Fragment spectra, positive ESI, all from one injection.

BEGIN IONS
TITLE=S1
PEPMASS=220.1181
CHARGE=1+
83.0498 38 C5H7O+ loss of C4H11NO4
85.0291 89 C4H5O2+ loss of C5H13NO3
110.0605 27 C6H8NO+ loss of C3H10O4
111.0445 93 C6H7O2+ loss of C3H11NO3
126.0553 26 C6H8NO2+ loss of C3H10O3
128.0709 100 C6H10NO2+ loss of C3H8O3
129.0548 34 C6H9O3+ loss of C3H9NO2
146.0813 31 C6H12NO3+ loss of C3H6O2
170.0813 79 C8H12NO3+ loss of CH6O2
188.0919 61 C8H14NO4+ loss of CH4O
END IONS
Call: Ion C9H18NO5+, likely [M+H]+ of C9H17NO5; structure open. Class: Organooxygen compounds. Estimated probability 0.98. RT 1.0 min.

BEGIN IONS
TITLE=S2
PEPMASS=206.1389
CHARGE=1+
97.0290 79 C5H5O2+ loss of C4H15NO2
98.0605 54 C5H8NO+ loss of C4H12O3
111.0445 50 C6H7O2+ loss of C3H13NO2
114.0553 62
126.0553 44 C6H8NO2+ loss of C3H12O2
128.0708 81 C6H10NO2+ loss of C3H10O2
156.0656 54
170.0813 79
174.1127 100 C8H16NO3+ loss of CH4O
206.1386 85 C9H20NO4+ (precursor)
END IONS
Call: Ion formula C9H20NO4+; adduct and structure open. Estimated probability 1.00. RT 0.8 min.

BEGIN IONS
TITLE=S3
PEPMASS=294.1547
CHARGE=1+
83.0497 9 C5H7O+
100.0762 11 C5H10NO+ loss of C7H14O6
111.0443 11 C6H7O2+ loss of C6H17NO5
124.0760 9 C7H10NO+ loss of C5H14O6
144.0661 9 C6H10NO3+ loss of C6H14O4
160.0969 12 C7H14NO3+ loss of C5H10O4
184.0975 8 C9H14NO3+ loss of C3H10O4
226.1081 11 C11H16NO4+ loss of CH8O3
244.1180 25 C11H18NO5+ loss of CH6O2
262.1287 100 C11H20NO6+ loss of CH4O
END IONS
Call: Ion C12H24NO7+, likely [M+H]+ of C12H23NO7; structure open. Class: Organooxygen compounds. Estimated probability 0.96. RT 0.9 min.

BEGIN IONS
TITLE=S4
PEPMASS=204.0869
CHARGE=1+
83.0499 38 C5H7O+ loss of C3H7NO4
84.0451 54 C4H6NO+ loss of C4H8O4
98.0607 32 C5H8NO+ loss of C3H6O4
111.0445 49 C6H7O2+ loss of C2H7NO3
126.0552 100 C6H8NO2+ loss of C2H6O3
138.0552 85 C7H8NO2+ loss of CH6O3
144.0657 46 C6H10NO3+ loss of C2H4O2
168.1019 31
186.1124 26
204.0861 29 C8H14NO5+ (precursor)
END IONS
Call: Ion formula C8H14NO5+; adduct and structure open. Estimated probability 1.00. RT 1.0 min.

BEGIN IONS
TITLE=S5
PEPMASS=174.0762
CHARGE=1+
84.0450 23 C4H6NO+ loss of C3H6O3
86.0607 18 C4H8NO+ loss of C3H4O3
97.0290 31 C5H5O2+ loss of C2H7NO2
100.0398 35 C4H6NO2+ loss of C3H6O2
114.0554 100 C5H8NO2+ loss of C2H4O2
126.0552 18 C6H8NO2+ loss of CH4O2
132.0657 80 C5H10NO3+ loss of C2H2O
142.0500 25 C6H8NO3+ loss of CH4O
156.0656 39 C7H10NO3+ loss of H2O
174.0765 15 C7H12NO4+ (precursor)
END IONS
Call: Ion formula C7H12NO4+; adduct and structure open. Estimated probability 1.00. RT 0.9 min.

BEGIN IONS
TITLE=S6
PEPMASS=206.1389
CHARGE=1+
88.0763 30 C4H10NO+ loss of C5H10O3
98.0606 100 C5H8NO+ loss of C4H12O3
112.0761 36 C6H10NO+ loss of C3H10O3
114.0553 49
116.0710 32 C5H10NO2+ loss of C4H10O2
118.0866 26 C5H12NO2+ loss of C4H8O2
142.0865 45 C7H12NO2+ loss of C2H8O2
156.0657 56
174.1127 90 C8H16NO3+ loss of CH4O
206.1387 35 C9H20NO4+ (precursor)
END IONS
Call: Ion formula C9H20NO4+; adduct and structure open. Estimated probability 0.94. RT 0.9 min.

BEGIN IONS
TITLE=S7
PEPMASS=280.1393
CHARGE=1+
126.0552 9 C6H8NO2+ loss of C5H14O5
134.0601 9 C8H8NO+ loss of C3H14O6
144.0656 9 C6H10NO3+ loss of C5H12O4
146.0812 9 C6H12NO3+ loss of C5H10O4
152.0707 12 C8H10NO2+ loss of C3H12O5
170.0812 15 C8H12NO3+ loss of C3H10O4
212.0918 17 C10H14NO4+ loss of CH8O3
230.1025 40 C10H16NO5+ loss of CH6O2
248.1130 100 C10H18NO6+ loss of CH4O
280.1396 11 C11H22NO7+ (precursor)
END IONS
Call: Ion C11H22NO7+, likely [M+H]+ of C11H21NO7; structure open. Estimated probability 0.98. RT 0.9 min.

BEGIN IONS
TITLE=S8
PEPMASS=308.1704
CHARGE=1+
83.0499 20 C5H7O+
85.0291 14 C4H5O2+
110.0605 13 C6H8NO+ loss of C7H18O6
111.0443 19 C6H7O2+ loss of C7H19NO5
126.0553 12 C6H8NO2+ loss of C7H18O5
130.0867 22 C6H12NO2+ loss of C7H14O5
240.1233 12 C12H18NO4+ loss of CH8O3
258.1341 57 C12H20NO5+ loss of CH6O2
276.1447 100 C12H22NO6+ loss of CH4O
291.1339 20
END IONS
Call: Precursor ion composition C13H26NO7+; no structure assigned. RT 1.0 min.

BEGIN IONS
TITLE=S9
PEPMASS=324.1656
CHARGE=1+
87.0447 12 C4H7O2+
98.0606 11 C5H8NO+
116.0710 22 C5H10NO2+
130.0865 57 C6H12NO2+ loss of C7H14O6
146.0813 15 C6H12NO3+ loss of C7H14O5
160.0970 19 C7H14NO3+ loss of C6H12O5
274.1287 31 C12H20NO6+ loss of CH6O2
292.1393 100 C12H22NO7+ loss of CH4O
306.1548 14
324.1664 64 C13H26NO8+ (precursor)
END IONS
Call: Ion formula C13H26NO8+; adduct and structure open. Class: Organooxygen compounds. Estimated probability 1.00. RT 0.9 min.

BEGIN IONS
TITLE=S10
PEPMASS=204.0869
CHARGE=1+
84.0450 26 C4H6NO+ loss of C4H8O4
96.0449 17 C5H6NO+ loss of C3H8O4
97.0290 10 C5H5O2+ loss of C3H9NO3
98.0606 16 C5H8NO+ loss of C3H6O4
126.0552 54 C6H8NO2+ loss of C2H6O3
138.0551 100 C7H8NO2+ loss of CH6O3
144.0657 46 C6H10NO3+ loss of C2H4O2
168.0656 11 C8H10NO3+ loss of 2 H2O
186.0764 13 C8H12NO4+ loss of H2O
204.0862 7 C8H14NO5+ (precursor)
END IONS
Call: Ion formula C8H14NO5+; adduct and structure open. May be an in-source fragment. Estimated probability 1.00. RT 0.7 min.

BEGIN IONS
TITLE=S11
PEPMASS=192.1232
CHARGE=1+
83.0498 13 C5H7O+ loss of C3H11NO3
84.0450 15 C4H6NO+ loss of C4H12O3
86.0607 15 C4H8NO+ loss of C4H10O3
98.0606 38 C5H8NO+ loss of C3H10O3
100.0762 11 C5H10NO+ loss of C3H8O3
102.0555 22 C4H8NO2+ loss of C4H10O2
118.0866 24 C5H12NO2+ loss of C3H6O2
142.0864 18 C7H12NO2+ loss of CH6O2
160.0970 100 C7H14NO3+ loss of CH4O
192.1233 23 C8H18NO4+ (precursor)
END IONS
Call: Ion formula C8H18NO4+; adduct and structure open. Class: Organooxygen compounds. Estimated probability 1.00. RT 0.8 min.

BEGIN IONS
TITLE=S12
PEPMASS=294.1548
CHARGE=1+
83.0498 15 C5H7O+
111.0445 21 C6H7O2+ loss of C6H17NO5
128.0709 13 C6H10NO2+ loss of C6H14O5
129.0550 11 C6H9O3+ loss of C6H15NO4
134.0812 11 C5H12NO3+ loss of C7H12O4
140.0708 17 C7H10NO2+ loss of C5H14O5
144.0659 11 C6H10NO3+ loss of C6H14O4
160.0972 13 C7H14NO3+ loss of C5H10O4
244.1179 33 C11H18NO5+ loss of CH6O2
262.1288 100 C11H20NO6+ loss of CH4O
END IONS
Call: Ion C12H24NO7+, likely [M+H]+ of C12H23NO7; structure open. Estimated probability 0.91. RT 1.0 min.

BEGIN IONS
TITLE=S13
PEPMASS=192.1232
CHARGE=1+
85.0654 9 C5H9O+ loss of C3H9NO3
97.0654 16 C6H9O+ loss of C2H9NO3
98.0606 15 C5H8NO+ loss of C3H10O3
99.0446 100 C5H7O2+ loss of C3H11NO2
113.0602 15 C6H9O2+ loss of C2H9NO2
118.0866 32 C5H12NO2+ loss of C3H6O2
142.0865 6 C7H12NO2+ loss of CH6O2
143.0704 17 C7H11O3+ loss of CH7NO
160.0970 25 C7H14NO3+ loss of CH4O
192.1234 28 C8H18NO4+ (precursor)
END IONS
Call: Ion formula C8H18NO4+; adduct and structure open. Estimated probability 1.00. RT 1.0 min.

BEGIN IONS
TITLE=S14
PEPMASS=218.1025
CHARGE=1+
84.0451 44 C4H6NO+ loss of C5H10O4
85.0291 18 C4H5O2+ loss of C5H11NO3
98.0606 35 C5H8NO+ loss of C4H8O4
111.0445 25 C6H7O2+ loss of C3H9NO3
126.0553 75 C6H8NO2+ loss of C3H8O3
138.0552 100 C7H8NO2+ loss of C2H8O3
140.0708 42 C7H10NO2+ loss of C2H6O3
158.0815 26 C7H12NO3+ loss of C2H4O2
168.0656 22 C8H10NO3+ loss of CH6O2
182.0813 22 C9H12NO3+ loss of 2 H2O
END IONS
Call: Ion formula C9H16NO5+; adduct and structure open. Estimated probability 1.00. RT 1.0 min.

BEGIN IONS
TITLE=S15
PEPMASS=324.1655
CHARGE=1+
87.0447 13 C4H7O2+
98.0606 10 C5H8NO+
116.0710 23 C5H10NO2+
130.0865 79 C6H12NO2+ loss of C7H14O6
146.0812 10 C6H12NO3+ loss of C7H14O5
190.1079 8 C8H16NO4+ loss of C5H10O4
256.1185 8 C12H18NO5+ loss of CH8O3
274.1288 30 C12H20NO6+ loss of CH6O2
292.1393 100 C12H22NO7+ loss of CH4O
324.1661 47 C13H26NO8+ (precursor)
END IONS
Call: Ion formula C13H26NO8+; adduct and structure open. Class: Organooxygen compounds. Estimated probability 1.00. RT 0.9 min.

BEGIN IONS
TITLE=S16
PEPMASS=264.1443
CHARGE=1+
83.0498 30 C5H7O+ loss of C6H15NO5
85.0291 29 C4H5O2+ loss of C7H17NO4
97.0290 53 C5H5O2+ loss of C6H17NO4
104.0712 44 C4H10NO2+ loss of C7H12O4
111.0445 52 C6H7O2+ loss of C5H15NO4
126.0552 39 C6H8NO2+ loss of C5H14O4
129.0548 25 C6H9O3+ loss of C5H13NO3
196.0969 29 C10H14NO3+ loss of CH8O3
214.1069 27
232.1180 100 C10H18NO5+ loss of CH4O
END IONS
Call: Ion formula C11H22NO6+; adduct and structure open. Estimated probability 0.91. RT 1.0 min.

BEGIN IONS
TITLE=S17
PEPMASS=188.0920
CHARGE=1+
83.0498 28 C5H7O+ loss of C3H7NO3
84.0451 38 C4H6NO+ loss of C4H8O3
86.0606 11 C4H8NO+ loss of C4H6O3
110.0605 14 C6H8NO+ loss of C2H6O3
111.0445 54 C6H7O2+ loss of C2H7NO2
114.0553 13 C5H8NO2+ loss of C3H6O2
126.0552 29 C6H8NO2+ loss of C2H6O2
128.0708 100 C6H10NO2+ loss of C2H4O2
146.0812 17 C6H12NO3+ loss of C2H2O
170.0813 33 C8H12NO3+ loss of H2O
END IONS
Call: Ion formula C8H14NO4+; adduct and structure open. Class: Organooxygen compounds. Estimated probability 1.00. RT 0.7 min.

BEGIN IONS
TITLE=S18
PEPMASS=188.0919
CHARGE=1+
83.0498 44 C5H7O+ loss of C3H7NO3
84.0451 80 C4H6NO+ loss of C4H8O3
85.0291 64 C4H5O2+ loss of C4H9NO2
110.0605 21 C6H8NO+ loss of C2H6O3
111.0445 80 C6H7O2+ loss of C2H7NO2
126.0553 25 C6H8NO2+ loss of C2H6O2
128.0709 100 C6H10NO2+ loss of C2H4O2
146.0813 25 C6H12NO3+ loss of C2H2O
170.0813 25 C8H12NO3+ loss of H2O
188.0920 26 C8H14NO4+ (precursor)
END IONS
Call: Ion formula C8H14NO4+; adduct and structure open. Class: Organooxygen compounds. May be an in-source fragment. Estimated probability 1.00. RT 0.9 min.

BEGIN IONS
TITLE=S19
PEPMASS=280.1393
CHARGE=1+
126.0553 17 C6H8NO2+ loss of C5H14O5
128.0709 12 C6H10NO2+ loss of C5H12O5
134.0604 13 C8H8NO+ loss of C3H14O6
146.0812 14 C6H12NO3+ loss of C5H10O4
152.0707 12 C8H10NO2+ loss of C3H12O5
168.0657 16 C8H10NO3+ loss of C3H12O4
170.0812 17 C8H12NO3+ loss of C3H10O4
212.0920 19 C10H14NO4+ loss of CH8O3
230.1021 43
248.1129 100 C10H18NO6+ loss of CH4O
END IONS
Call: Ion C11H22NO7+, likely [M+H]+ of C11H21NO7; structure open. Class: Organooxygen compounds. Estimated probability 0.97. RT 1.0 min.

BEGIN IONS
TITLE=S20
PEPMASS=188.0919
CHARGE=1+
83.0498 41 C5H7O+ loss of C3H7NO3
84.0451 88 C4H6NO+ loss of C4H8O3
85.0291 70 C4H5O2+ loss of C4H9NO2
110.0605 20 C6H8NO+ loss of C2H6O3
111.0445 77 C6H7O2+ loss of C2H7NO2
126.0553 28 C6H8NO2+ loss of C2H6O2
128.0709 100 C6H10NO2+ loss of C2H4O2
146.0813 25 C6H12NO3+ loss of C2H2O
170.0813 29 C8H12NO3+ loss of H2O
188.0920 21 C8H14NO4+ (precursor)
END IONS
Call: Ion formula C8H14NO4+; adduct and structure open. May be an in-source fragment. Estimated probability 1.00. RT 1.0 min.

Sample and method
Source given for the study: environmental samples
Acquired on: Q Exactive
Preparation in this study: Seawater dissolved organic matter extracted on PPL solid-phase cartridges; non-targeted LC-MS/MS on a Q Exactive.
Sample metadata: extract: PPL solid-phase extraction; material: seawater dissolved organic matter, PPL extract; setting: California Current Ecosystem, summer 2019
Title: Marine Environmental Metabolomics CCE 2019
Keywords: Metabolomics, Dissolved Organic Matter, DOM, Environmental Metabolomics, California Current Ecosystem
